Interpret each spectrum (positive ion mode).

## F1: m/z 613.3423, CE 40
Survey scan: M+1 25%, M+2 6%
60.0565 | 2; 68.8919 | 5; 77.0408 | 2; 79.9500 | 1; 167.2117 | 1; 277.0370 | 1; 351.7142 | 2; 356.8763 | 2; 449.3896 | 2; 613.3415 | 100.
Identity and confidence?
No confident match or formula. tR 0.6 min.

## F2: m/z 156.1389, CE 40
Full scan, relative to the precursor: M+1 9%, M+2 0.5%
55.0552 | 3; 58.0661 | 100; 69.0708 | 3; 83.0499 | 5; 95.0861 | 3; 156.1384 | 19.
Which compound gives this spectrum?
Composition C9H18NO+; not identified further. Likely class: Piperidines. Estimated probability 1.00. tR 0.6 min.
Annotated peaks: 156.1384 = precursor; 83.0499 = C5H7O+ loss of C4H11N; 58.0661 = C3H8N+ loss of C6H10O

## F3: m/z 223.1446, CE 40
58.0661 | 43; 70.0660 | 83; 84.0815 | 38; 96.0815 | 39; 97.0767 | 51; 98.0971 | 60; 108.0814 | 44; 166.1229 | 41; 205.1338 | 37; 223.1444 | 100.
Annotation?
Composition C12H19N2O2+; not identified further. Another ion of the same compound would help confirm this. Estimated probability 0.94. tR 0.5 min.
Annotated peaks: 223.1444 = precursor; 205.1338 = C12H17N2O+ loss of H2O; 166.1229 = C10H16NO+ loss of C2H3NO; 108.0814 = C7H10N+; 98.0971 = C6H12N+; 97.0767 = C5H9N2+; 96.0815 = C6H10N+; 84.0815 = C5H10N+; 70.0660 = C4H8N+; 58.0661 = C3H8N+

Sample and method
Organism: Mus musculus
MS platform: Thermo Q Exactive Plus Orbitrap
Study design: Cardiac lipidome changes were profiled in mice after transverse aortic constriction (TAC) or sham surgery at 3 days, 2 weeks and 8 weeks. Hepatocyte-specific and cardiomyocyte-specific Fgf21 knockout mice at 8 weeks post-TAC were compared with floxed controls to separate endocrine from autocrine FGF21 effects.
Material: heart
Treatment: sham surgery (control)
Genotype: Fgf21 floxed control (wild type)
Method: positive ion mode, reversed phase C18
Time: 8 weeks post-surgery
Study: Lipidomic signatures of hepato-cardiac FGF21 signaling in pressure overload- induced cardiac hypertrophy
